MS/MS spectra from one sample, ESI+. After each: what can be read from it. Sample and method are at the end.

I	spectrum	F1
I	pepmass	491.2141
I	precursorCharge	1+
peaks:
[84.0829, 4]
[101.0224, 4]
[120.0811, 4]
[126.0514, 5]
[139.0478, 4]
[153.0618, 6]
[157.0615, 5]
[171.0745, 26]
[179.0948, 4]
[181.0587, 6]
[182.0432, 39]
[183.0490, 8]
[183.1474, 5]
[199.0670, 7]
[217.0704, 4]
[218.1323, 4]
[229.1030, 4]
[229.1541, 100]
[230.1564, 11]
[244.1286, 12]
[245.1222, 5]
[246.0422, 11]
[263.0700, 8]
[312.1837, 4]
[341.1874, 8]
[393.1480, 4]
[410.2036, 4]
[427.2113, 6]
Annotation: C20H35N4O8S+; most likely C20H34N4O8S as [M+H]+. No structure assigned. Class: Polypeptides. RT 1.6 min.
Fragment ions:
  139.0478 = C6H7N2O2+
  171.0745 = C7H11N2O3+
  179.0948 = C5H15N4OS+
  181.0587 = C8H9N2O3+
  182.0432 = C8H8NO4+
  183.1474 = C10H19N2O+
  229.1541 = C11H21N2O3+
  245.1222 = C9H17N4O4+
  246.0422 = C9H12NO5S+
  263.0700 = C14H15O3S+
  427.2113 = C19H31N4O7+

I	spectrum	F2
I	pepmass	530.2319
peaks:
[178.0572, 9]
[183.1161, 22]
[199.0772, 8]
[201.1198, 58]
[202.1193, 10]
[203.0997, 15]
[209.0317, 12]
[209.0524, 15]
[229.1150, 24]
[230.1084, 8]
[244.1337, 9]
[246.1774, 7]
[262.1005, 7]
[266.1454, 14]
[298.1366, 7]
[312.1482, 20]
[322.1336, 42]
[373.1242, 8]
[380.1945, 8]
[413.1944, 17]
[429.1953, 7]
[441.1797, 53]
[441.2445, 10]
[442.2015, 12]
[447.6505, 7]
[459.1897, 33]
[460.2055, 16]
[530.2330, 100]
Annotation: No annotation. RT 2.3 min.

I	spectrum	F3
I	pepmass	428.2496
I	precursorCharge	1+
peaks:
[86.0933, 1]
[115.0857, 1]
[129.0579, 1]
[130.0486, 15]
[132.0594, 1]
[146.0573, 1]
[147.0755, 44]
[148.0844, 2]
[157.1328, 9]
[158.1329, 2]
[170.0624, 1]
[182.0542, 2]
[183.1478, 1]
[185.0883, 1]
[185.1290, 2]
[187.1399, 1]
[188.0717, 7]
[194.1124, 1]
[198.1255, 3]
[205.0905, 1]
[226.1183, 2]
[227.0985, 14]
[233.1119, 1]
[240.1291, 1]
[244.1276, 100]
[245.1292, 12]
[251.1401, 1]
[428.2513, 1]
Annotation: C19H34N5O6+; most likely C19H33N5O6 as [M+H]+. No structure assigned. Class: Polypeptides. RT 1.1 min.
Chance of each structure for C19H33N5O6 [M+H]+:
  CCC(C)C(NC(=O)C(C)N)C(=O)N1CCCC1C(=O)NC(CCC(N)=O)C(=O)O (in silico): 0.08
  CC(C)CC(NC(=O)C(C)N)C(=O)N1CCCC1C(=O)NC(CCC(N)=O)C(=O)O (in silico): 0.04
  CCC(C)C(N)C(=O)NC(C)C(=O)N1CCCC1C(=O)NC(CCC(N)=O)C(=O)O (in silico): 0.03
  none of these: 0.85
Fragment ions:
  130.0486 = C5H8NO3+
  147.0755 = C5H11N2O3+
  157.1328 = C8H17N2O+
  244.1276 = C10H18N3O4+

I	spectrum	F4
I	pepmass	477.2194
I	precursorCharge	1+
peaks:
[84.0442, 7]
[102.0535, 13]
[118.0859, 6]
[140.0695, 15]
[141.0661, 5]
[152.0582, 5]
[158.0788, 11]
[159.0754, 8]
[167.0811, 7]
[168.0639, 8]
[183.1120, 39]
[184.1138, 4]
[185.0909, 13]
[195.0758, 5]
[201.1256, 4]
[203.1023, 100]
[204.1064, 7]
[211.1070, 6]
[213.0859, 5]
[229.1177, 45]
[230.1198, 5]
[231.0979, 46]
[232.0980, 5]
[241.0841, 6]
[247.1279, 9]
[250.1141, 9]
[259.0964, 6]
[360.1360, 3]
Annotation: C19H33N4O10+; most likely C19H32N4O10 as [M+H]+. No structure assigned. Class: Polypeptides. RT 0.7 min.
Chance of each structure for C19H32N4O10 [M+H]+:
  CC(C)C(NC(=O)C(CCC(=O)O)NC(=O)C(CCC(=O)O)NC(=O)C(N)C(C)O)C(=O)O (in silico): 0.14
  none of these: 0.86
Fragment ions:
  84.0442 = C4H6NO+
  102.0535 = C4H8NO2+
  118.0859 = C5H12NO2+
  140.0695 = C7H10NO2+
  158.0788 = C7H12NO3+
  159.0754 = C6H11N2O3+
  167.0811 = C8H11N2O2+
  168.0639 = C8H10NO3+
  183.1120 = C9H15N2O2+
  185.0909 = C8H13N2O3+
  195.0758 = C9H11N2O3+
  203.1023 = C8H15N2O4+
  211.1070 = C10H15N2O3+
  213.0859 = C9H13N2O4+
  229.1177 = C10H17N2O4+
  241.0841 = C15H13O3+
  247.1279 = C10H19N2O5+
  259.0964 = C16H11N4+

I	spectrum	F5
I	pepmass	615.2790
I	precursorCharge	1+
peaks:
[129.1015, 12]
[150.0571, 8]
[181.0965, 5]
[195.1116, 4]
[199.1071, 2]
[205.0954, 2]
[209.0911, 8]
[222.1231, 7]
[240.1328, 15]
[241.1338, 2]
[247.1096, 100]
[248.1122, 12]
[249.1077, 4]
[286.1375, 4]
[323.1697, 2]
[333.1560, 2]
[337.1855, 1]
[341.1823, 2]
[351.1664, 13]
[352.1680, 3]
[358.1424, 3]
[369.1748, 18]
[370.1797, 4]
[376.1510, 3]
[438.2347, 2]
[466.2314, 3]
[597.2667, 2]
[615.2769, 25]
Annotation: C26H43N6O9S+; most likely C26H42N6O9S as [M+H]+. No structure assigned. Class: Polypeptides. RT 1.9 min.
Chance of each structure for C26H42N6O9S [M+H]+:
  CSCCC(NC(=O)C1CCCN1C(=O)C(CCC(=O)O)NC(=O)C(CCCCN)NC(=O)C1CCC(=O)N1)C(=O)O (in silico): 0.23
  none of these: 0.77
Fragment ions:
  129.1015 = C6H13N2O+
  150.0571 = C5H12NO2S+
  181.0965 = C9H13N2O2+
  209.0911 = C10H13N2O3+
  240.1328 = C11H18N3O3+
  286.1375 = C12H20N3O5+
  351.1664 = C13H27N4O5S+
  615.2769 = precursor

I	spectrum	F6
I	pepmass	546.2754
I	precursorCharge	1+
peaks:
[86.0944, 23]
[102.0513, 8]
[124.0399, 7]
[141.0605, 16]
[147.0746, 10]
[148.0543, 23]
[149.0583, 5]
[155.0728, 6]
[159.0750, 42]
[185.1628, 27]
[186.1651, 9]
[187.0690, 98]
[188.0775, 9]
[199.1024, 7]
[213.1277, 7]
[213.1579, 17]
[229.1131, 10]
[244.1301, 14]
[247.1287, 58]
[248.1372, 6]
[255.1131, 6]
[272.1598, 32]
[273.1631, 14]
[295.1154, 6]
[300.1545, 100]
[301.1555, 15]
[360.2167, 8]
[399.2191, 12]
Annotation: C23H40N5O10+; most likely C23H39N5O10 as [M+H]+. No structure assigned. RT 2.1 min.
Fragment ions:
  86.0944 = C5H12N+
  147.0746 = C5H11N2O3+
  159.0750 = C6H11N2O3+
  185.1628 = C10H21N2O+
  187.0690 = C7H11N2O4+
  199.1024 = C4H15N4O5+
  213.1579 = C11H21N2O2+
  229.1131 = C5H17N4O6+
  244.1301 = C15H18NO2+
  248.1372 = C13H18N3O2+
  255.1131 = C20H15+

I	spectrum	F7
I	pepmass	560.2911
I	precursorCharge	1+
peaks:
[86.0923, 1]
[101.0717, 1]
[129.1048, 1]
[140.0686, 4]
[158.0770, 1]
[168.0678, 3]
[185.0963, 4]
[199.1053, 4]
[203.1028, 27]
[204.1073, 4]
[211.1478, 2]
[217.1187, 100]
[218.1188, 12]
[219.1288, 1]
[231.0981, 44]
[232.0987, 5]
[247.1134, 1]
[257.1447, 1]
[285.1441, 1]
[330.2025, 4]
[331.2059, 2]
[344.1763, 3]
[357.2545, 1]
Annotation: C24H42N5O10+; most likely C24H41N5O10 as [M+H]+. No structure assigned. RT 2.8 min.
Chance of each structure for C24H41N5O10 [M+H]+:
  CCC(C)C(NC(=O)C(CCC(=O)O)NC(=O)C(N)C(C)O)C(=O)N1CCCC1C(=O)NC(C(=O)O)C(C)O (in silico): 0.12
  CC(C)CC(NC(=O)C(CCC(=O)O)NC(=O)C(N)C(C)O)C(=O)N1CCCC1C(=O)NC(C(=O)O)C(C)O (in silico): 0.07
  none of these: 0.81
Fragment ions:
  140.0686 = C7H10NO2+
  231.0981 = C14H15O3+

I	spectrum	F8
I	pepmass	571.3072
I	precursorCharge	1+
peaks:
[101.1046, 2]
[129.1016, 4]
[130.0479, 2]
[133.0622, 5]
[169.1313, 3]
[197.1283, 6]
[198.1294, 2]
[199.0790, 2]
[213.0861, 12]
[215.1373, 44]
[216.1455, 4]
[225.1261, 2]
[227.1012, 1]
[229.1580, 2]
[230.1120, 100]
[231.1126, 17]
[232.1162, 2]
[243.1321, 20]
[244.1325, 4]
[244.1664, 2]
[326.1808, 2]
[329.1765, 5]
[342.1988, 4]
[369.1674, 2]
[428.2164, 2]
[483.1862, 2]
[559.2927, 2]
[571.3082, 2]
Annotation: C25H43N6O9+; most likely C25H42N6O9 as [M+H]+. No structure assigned. Class: Polypeptides. RT 2.6 min.
Chance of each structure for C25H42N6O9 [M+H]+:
  CCC(C)C(NC(=O)C(N)CCC(=O)O)C(=O)NC(C(=O)N1CCCC1C(=O)NC(CC(N)=O)C(=O)O)C(C)C: 0.49
  none of these: 0.51
Fragment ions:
  129.1016 = C6H13N2O+
  215.1373 = C10H19N2O3+
  230.1120 = C9H16N3O4+
  342.1988 = C16H28N3O5+
  571.3082 = precursor

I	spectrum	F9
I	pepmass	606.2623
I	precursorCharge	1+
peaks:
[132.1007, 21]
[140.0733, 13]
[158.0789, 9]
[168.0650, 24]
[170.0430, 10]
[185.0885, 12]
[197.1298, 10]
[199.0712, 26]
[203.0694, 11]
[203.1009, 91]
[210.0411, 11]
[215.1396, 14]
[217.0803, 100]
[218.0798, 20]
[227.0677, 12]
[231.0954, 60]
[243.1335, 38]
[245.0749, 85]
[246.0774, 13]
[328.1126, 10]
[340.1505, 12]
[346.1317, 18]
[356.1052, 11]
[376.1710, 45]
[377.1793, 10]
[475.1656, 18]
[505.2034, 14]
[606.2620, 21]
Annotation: C24H40N5O13+; most likely C24H39N5O13 as [M+H]+. No structure assigned. RT 1.7 min.
Fragment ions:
  132.1007 = C6H14NO2+
  158.0789 = C7H12NO3+
  168.0650 = C8H10NO3+
  197.1298 = C15H17+
  203.0694 = C12H11O3+
  203.1009 = C8H15N2O4+
  217.0803 = C8H13N2O5+
  218.0798 = C12H12NO3+
  227.0677 = C14H11O3+
  231.0954 = C9H15N2O5+
  245.0749 = C9H13N2O6+
  356.1052 = C14H18N3O8+
  606.2620 = precursor

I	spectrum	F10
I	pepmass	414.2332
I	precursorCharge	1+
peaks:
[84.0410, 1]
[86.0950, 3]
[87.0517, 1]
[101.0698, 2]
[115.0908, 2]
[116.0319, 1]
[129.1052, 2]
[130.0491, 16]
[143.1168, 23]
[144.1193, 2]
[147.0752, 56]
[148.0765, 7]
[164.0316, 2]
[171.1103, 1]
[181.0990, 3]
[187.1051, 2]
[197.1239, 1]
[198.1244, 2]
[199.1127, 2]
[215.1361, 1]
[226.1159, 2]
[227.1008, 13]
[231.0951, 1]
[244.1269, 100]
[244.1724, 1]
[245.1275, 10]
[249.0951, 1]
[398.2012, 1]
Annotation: C18H32N5O6+; most likely C18H31N5O6 as [M+H]+. No structure assigned. Class: Polypeptides. RT 1.3 min.
Chance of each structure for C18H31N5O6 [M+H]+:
  CCC(C)C(NC(=O)CN)C(=O)N1CCCC1C(=O)NC(CCC(N)=O)C(=O)O (in silico): 0.11
  CC(C)CC(NC(=O)CN)C(=O)N1CCCC1C(=O)NC(CCC(N)=O)C(=O)O (in silico): 0.05
  none of these: 0.84
Fragment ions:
  130.0491 = C5H8NO3+
  143.1168 = C7H15N2O+
  147.0752 = C5H11N2O3+
  227.1008 = C10H15N2O4+
  244.1269 = C10H18N3O4+

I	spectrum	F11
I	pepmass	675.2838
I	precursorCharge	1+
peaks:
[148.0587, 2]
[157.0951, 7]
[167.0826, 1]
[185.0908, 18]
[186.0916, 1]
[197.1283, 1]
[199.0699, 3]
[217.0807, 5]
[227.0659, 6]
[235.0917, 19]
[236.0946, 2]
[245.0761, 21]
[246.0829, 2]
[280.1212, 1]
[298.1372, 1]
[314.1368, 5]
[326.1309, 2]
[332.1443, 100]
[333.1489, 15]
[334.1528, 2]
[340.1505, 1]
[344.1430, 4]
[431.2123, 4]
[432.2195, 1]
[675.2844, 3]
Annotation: C27H43N6O14+; most likely C27H42N6O14 as [M+H]+. No structure assigned. RT 1.5 min.
Fragment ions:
  157.0951 = C7H13N2O2+
  185.0908 = C8H13N2O3+
  675.2844 = precursor

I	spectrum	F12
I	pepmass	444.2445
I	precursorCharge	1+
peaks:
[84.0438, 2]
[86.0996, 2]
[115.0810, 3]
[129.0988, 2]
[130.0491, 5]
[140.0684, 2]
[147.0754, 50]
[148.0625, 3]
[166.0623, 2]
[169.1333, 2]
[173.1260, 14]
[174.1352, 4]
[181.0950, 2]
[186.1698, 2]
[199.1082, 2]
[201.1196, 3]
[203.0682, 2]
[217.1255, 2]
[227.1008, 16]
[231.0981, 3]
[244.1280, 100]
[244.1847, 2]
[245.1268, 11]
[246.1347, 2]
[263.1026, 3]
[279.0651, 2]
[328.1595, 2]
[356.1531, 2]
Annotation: C19H34N5O7+; most likely C19H33N5O7 as [M+H]+. No structure assigned. RT 1.5 min.
Chance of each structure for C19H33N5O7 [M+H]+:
  CCC(C)C(NC(=O)C(N)CO)C(=O)N1CCCC1C(=O)NC(CCC(N)=O)C(=O)O (in silico): 0.13
  CC(C)CC(NC(=O)C(N)CO)C(=O)N1CCCC1C(=O)NC(CCC(N)=O)C(=O)O (in silico): 0.06
  none of these: 0.81
Fragment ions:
  130.0491 = C5H8NO3+
  147.0754 = C5H11N2O3+
  173.1260 = C8H17N2O2+
  227.1008 = C10H15N2O4+

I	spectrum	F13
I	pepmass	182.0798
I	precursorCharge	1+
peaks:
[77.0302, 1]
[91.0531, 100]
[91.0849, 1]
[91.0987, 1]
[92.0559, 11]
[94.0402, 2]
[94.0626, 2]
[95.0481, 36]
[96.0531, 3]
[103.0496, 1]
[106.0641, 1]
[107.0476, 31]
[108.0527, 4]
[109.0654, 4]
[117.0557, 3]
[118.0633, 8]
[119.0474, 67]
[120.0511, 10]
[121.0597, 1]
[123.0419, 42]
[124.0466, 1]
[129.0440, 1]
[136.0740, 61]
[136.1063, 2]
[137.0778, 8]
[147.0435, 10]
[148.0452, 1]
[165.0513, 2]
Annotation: C9H11NO3, seen as [M+H]+. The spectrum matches Tyrosine, NC(Cc1ccc(O)cc1)C(=O)O (MSI level 2). RT 0.4 min.
Fragment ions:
  91.0531 = C7H7+ benzyl/tropylium
  95.0481 = C6H7O+ (*c1ccc(O)cc1)
  107.0476 = C7H7O+ hydroxybenzyl
  118.0633 = C8H8N+
  119.0474 = C8H7O+
  123.0419 = C7H7O2+
  136.0740 = C8H10NO+ tyrosine immonium
  147.0435 = C9H7O2+

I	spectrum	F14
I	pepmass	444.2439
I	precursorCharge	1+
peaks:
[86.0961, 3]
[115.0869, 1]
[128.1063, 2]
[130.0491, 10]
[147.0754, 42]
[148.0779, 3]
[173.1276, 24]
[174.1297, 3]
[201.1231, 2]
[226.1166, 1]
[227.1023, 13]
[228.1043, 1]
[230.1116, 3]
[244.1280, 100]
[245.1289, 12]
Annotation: C19H34N5O7+; most likely C19H33N5O7 as [M+H]+. No structure assigned. RT 1.0 min.
Chance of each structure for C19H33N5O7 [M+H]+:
  CCC(C)C(NC(=O)C(N)CO)C(=O)N1CCCC1C(=O)NC(CCC(N)=O)C(=O)O (in silico): 0.13
  CC(C)CC(NC(=O)C(N)CO)C(=O)N1CCCC1C(=O)NC(CCC(N)=O)C(=O)O (in silico): 0.06
  none of these: 0.81
Fragment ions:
  130.0491 = C5H8NO3+
  147.0754 = C5H11N2O3+
  173.1276 = C8H17N2O2+

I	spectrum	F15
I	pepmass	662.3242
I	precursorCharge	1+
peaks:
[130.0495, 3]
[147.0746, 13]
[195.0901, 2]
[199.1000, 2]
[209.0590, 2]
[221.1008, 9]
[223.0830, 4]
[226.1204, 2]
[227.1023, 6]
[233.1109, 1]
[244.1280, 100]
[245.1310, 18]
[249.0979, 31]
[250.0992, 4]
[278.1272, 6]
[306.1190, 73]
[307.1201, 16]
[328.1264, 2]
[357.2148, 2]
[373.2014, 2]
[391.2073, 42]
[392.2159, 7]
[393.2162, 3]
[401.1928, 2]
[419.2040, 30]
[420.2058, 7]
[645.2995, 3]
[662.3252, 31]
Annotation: C29H44N9O9+; most likely C29H43N9O9 as [M+H]+. No structure assigned. Class: Polypeptides. RT 2.7 min.
Chance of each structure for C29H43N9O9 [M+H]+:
  CC(C)CC(NC(=O)CNC(=O)C(Cc1cnc[nH]1)NC(=O)C1CCC(=O)N1)C(=O)N1CCCC1C(=O)NC(CCC(N)=O)C(=O)O (in silico): 0.12
  CCC(C)C(NC(=O)CNC(=O)C(Cc1cnc[nH]1)NC(=O)C1CCC(=O)N1)C(=O)N1CCCC1C(=O)NC(CCC(N)=O)C(=O)O (in silico): 0.09
  none of these: 0.79
Fragment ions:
  147.0746 = C5H11N2O3+
  662.3252 = precursor

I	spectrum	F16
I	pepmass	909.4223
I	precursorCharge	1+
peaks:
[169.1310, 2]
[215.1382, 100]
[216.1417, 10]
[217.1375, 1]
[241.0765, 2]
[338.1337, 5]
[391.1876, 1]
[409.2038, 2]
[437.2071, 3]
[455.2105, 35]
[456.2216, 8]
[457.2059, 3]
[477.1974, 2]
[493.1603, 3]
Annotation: Composition C40H61N8O16+; not identified further. RT 2.5 min.
Chance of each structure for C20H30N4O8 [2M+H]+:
  CC(C)C(NC(=O)C1CCCN1C(=O)C(CCC(=O)O)NC(=O)C1CCC(=O)N1)C(=O)O (in silico): 0.21
  none of these: 0.79
Fragment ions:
  215.1382 = C10H19N2O3+

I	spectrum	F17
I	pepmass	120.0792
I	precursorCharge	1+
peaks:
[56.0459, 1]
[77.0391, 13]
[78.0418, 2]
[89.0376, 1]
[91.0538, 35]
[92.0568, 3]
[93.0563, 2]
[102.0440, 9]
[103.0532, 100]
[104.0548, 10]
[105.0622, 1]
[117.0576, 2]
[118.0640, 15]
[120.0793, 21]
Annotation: Composition C8H10N+; not identified further. RT 0.5 min.
Fragment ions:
  77.0391 = C6H5+
  91.0538 = C7H7+
  103.0532 = C8H7+
  120.0793 = precursor

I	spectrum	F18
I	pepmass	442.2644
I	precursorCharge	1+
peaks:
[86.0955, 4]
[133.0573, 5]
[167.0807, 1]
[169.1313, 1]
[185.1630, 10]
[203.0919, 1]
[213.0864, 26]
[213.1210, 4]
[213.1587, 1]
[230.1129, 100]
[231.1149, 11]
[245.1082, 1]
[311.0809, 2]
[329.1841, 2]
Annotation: C20H36N5O6+; most likely C20H35N5O6 as [M+H]+. No structure assigned. RT 0.9 min.
Chance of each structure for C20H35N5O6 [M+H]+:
  CCC(C)C(N)C(=O)NC(C(=O)N1CCCC1C(=O)NC(CC(N)=O)C(=O)O)C(C)C (in silico): 0.10
  CC(C)CC(N)C(=O)NC(C(=O)N1CCCC1C(=O)NC(CC(N)=O)C(=O)O)C(C)C (in silico): 0.07
  none of these: 0.83
Fragment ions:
  185.1630 = C10H21N2O+
  213.0864 = C9H13N2O4+

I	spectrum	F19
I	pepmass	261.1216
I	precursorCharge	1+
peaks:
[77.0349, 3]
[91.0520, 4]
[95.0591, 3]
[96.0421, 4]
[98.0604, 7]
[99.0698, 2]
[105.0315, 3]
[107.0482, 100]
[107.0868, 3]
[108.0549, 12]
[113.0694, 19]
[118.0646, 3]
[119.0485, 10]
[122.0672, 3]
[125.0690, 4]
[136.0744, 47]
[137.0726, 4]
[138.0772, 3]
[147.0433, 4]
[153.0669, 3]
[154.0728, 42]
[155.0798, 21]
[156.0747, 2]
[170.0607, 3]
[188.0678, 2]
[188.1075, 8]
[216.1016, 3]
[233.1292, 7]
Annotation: C14H16N2O3, [M+H]+: cyclo(tyrosyl-prolyl) or an isomer (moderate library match). O=C1C(Cc2ccc(O)cc2)N=C(O)C2CCCN12. Belongs to Organic acids and derivatives > Carboxylic acids and derivatives. RT 1.7 min.
Fragment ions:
  91.0520 = C7H7+
  96.0421 = C5H6NO+
  98.0604 = C5H8NO+
  107.0482 = C7H7O+
  113.0694 = C5H9N2O+
  118.0646 = C8H8N+
  119.0485 = C8H7O+
  125.0690 = C6H9N2O+
  136.0744 = C8H10NO+
  147.0433 = C9H7O2+
  153.0669 = C12H9+
  155.0798 = C7H11N2O2+

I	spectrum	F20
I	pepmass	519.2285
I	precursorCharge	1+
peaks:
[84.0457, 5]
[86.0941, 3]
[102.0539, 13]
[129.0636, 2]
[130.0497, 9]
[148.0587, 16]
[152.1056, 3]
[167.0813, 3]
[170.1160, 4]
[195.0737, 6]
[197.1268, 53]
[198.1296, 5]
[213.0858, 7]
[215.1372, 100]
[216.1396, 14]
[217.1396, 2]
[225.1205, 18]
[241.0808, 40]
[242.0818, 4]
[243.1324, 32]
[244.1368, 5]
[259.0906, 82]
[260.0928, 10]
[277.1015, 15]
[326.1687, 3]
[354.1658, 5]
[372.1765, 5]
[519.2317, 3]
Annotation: C21H35N4O11+; most likely C21H34N4O11 as [M+H]+. No structure assigned. Class: Polypeptides. RT 0.9 min.
Chance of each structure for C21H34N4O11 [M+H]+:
  CC(C)CC(NC(=O)C(N)CCC(=O)O)C(=O)NC(CCC(=O)O)C(=O)NC(CCC(=O)O)C(=O)O (in silico): 0.15
  none of these: 0.85
Fragment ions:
  102.0539 = C4H8NO2+
  130.0497 = C5H8NO3+
  148.0587 = C5H10NO4+
  170.1160 = C9H16NO2+
  195.0737 = C9H11N2O3+
  197.1268 = C10H17N2O2+
  213.0858 = C9H13N2O4+
  215.1372 = C10H19N2O3+
  225.1205 = C11H17N2O3+
  241.0808 = C10H13N2O5+
  243.1324 = C11H19N2O4+
  259.0906 = C10H15N2O6+
  277.1015 = C10H17N2O7+

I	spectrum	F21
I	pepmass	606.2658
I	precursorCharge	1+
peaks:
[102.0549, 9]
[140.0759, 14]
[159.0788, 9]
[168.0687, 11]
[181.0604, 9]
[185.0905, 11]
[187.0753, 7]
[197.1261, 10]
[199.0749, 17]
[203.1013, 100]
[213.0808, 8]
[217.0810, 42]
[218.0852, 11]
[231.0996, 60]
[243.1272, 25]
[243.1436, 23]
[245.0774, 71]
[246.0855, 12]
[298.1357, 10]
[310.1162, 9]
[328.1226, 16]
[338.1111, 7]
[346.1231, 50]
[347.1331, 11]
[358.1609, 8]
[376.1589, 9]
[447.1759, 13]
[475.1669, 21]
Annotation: C24H40N5O13+; most likely C24H39N5O13 as [M+H]+. No structure assigned. RT 2.2 min.
Chance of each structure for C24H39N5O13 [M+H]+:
  CCC(C)C(NC(=O)C(CCC(=O)O)NC(=O)C(CC(=O)O)NC(=O)C(CCC(=O)O)NC(=O)C(N)C(C)O)C(=O)O (in silico): 0.06
  CC(C)CC(NC(=O)C(CCC(=O)O)NC(=O)C(CC(=O)O)NC(=O)C(CCC(=O)O)NC(=O)C(N)C(C)O)C(=O)O (in silico): 0.04
  none of these: 0.90
Fragment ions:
  102.0549 = C4H8NO2+
  159.0788 = C11H11O+
  181.0604 = C8H9N2O3+
  185.0905 = C8H13N2O3+
  197.1261 = C10H17N2O2+
  199.0749 = C13H11O2+
  203.1013 = C8H15N2O4+
  213.0808 = C4H13N4O6+
  217.0810 = C8H13N2O5+
  231.0996 = C14H15O3+
  243.1272 = C6H19N4O6+
  243.1436 = C10H19N4O3+
  245.0774 = C14H13O4+
  246.0855 = C12H12N3O3+
  298.1357 = C13H20N3O5+
  310.1162 = C17H16N3O3+
  338.1111 = C6H20N5O11+
  346.1231 = C13H20N3O8+
  447.1759 = C15H31N2O13+
  475.1669 = C23H27N2O9+

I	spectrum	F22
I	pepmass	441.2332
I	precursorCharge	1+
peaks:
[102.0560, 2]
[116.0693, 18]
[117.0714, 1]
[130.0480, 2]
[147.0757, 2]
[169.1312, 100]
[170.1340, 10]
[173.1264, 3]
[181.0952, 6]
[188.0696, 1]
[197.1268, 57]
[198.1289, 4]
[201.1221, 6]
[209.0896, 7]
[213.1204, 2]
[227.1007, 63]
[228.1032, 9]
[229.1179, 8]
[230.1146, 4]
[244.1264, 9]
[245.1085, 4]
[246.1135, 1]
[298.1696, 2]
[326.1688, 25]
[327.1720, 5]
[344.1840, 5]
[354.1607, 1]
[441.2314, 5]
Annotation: C20H33N4O7+; most likely C20H32N4O7 as [M+H]+. No structure assigned. RT 1.2 min.
Chance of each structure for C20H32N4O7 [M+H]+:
  CC(C)C(NC(=O)C1CCCN1)C(=O)NC(CCC(=O)O)C(=O)N1CCCC1C(=O)O (in silico): 0.22
  none of these: 0.78
Fragment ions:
  116.0693 = C5H10NO2+
  169.1312 = C9H17N2O+
  181.0952 = C9H13N2O2+
  197.1268 = C10H17N2O2+
  201.1221 = C9H17N2O3+
  209.0896 = C10H13N2O3+
  227.1007 = C10H15N2O4+
  244.1264 = C10H18N3O4+
  326.1688 = C15H24N3O5+
  441.2314 = precursor

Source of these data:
Source: Staphylococcus aureus
Instrument: impact
Sample metadata: medium: RPMI + 10% LB; method: positive polarity, MS2; time: 5.25 h; strain: D712
Study: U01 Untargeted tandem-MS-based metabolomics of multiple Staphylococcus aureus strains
